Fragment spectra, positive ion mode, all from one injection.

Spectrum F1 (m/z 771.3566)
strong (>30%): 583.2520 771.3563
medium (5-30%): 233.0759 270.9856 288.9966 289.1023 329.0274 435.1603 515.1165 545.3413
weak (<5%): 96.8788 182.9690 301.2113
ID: Not annotated. Eluted at 845 s.

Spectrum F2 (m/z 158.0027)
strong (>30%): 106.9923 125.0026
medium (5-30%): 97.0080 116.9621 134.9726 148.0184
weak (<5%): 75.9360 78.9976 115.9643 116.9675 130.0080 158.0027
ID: Not annotated. Eluted at 852 s.

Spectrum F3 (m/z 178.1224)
strong (>30%): 119.0493 [C8H7O+ loss of C3H9N] 178.1225 [C11H16NO+ (precursor)]
medium (5-30%): 58.0659 [C3H8N+ loss of C8H8O] 91.0546 [C7H7+ loss of C4H9NO]
weak (<5%): 59.0737 88.0220
ID: Composition C11H16NO+; not identified further. Class: Benzene and substituted derivatives. Eluted at 842 s.
Possible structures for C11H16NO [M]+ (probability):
(3-formylphenyl)methyl-trimethylazanium, C[N+](C)(C)Cc1cccc(C=O)c1 (18%)
(2-formylphenyl)methyl-trimethylazanium, C[N+](C)(C)Cc1ccccc1C=O (18%)
trimethyl(phenacyl)azanium, C[N+](C)(C)CC(=O)c1ccccc1 (16%)
(4-formylphenyl)methyl-trimethylazanium, C[N+](C)(C)Cc1ccc(C=O)cc1 (4%)
not listed (44%)

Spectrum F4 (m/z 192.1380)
strong (>30%): 133.0647 [C9H9O+ loss of C3H9N] 192.1380 [C12H18NO+ (precursor)]
medium (5-30%): 58.0659 [C3H8N+ loss of C9H10O] 105.0701 [C8H9+ loss of C4H9NO]
weak (<5%): 84.9118 108.9044 119.0491 123.9642
ID: Composition C12H18NO+; not identified further. Eluted at 839 s.
Possible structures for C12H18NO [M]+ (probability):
(4-acetylphenyl)methyl-trimethylazanium, CC(=O)c1ccc(C[N+](C)(C)C)cc1 (30%)
not listed (70%)

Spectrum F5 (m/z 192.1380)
strong (>30%): 133.0647 [C9H9O+ loss of C3H9N] 192.1380 [C12H18NO+ (precursor)]
medium (5-30%): 58.0659 [C3H8N+ loss of C9H10O] 105.0700 [C8H9+ loss of C4H9NO] 168.9400
weak (<5%): 55.9352 96.8811 109.9032 113.9637 119.0492 [C8H7O+ loss of C4H11N] 127.9137 145.9237 150.9294 151.9765 184.9560 186.9355
ID: Composition C12H18NO+; not identified further. Eluted at 958 s.
Possible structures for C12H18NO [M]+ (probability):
trimethyl-[2-(4-methylphenyl)-2-oxoethyl]azanium, Cc1ccc(C(=O)C[N+](C)(C)C)cc1 (41%)
(4-acetylphenyl)methyl-trimethylazanium, CC(=O)c1ccc(C[N+](C)(C)C)cc1 (7%)
not listed (52%)

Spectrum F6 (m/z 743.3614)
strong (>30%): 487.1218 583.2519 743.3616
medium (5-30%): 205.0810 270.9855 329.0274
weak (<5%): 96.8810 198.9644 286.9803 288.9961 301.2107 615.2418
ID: No annotation. Eluted at 844 s.

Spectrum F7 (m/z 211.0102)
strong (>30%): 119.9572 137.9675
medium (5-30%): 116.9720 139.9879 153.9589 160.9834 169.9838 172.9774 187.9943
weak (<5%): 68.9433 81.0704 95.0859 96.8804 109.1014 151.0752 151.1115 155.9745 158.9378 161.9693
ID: No confident match or formula. Eluted at 849 s.

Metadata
Source given for the study: environmental samples
Preparation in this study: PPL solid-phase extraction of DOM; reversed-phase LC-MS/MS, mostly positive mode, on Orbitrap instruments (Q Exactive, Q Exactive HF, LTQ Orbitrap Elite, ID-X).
Method: laboratory 9
Material: algae extract 15% in marine DOM
Extract: PPL solid-phase extraction
Project: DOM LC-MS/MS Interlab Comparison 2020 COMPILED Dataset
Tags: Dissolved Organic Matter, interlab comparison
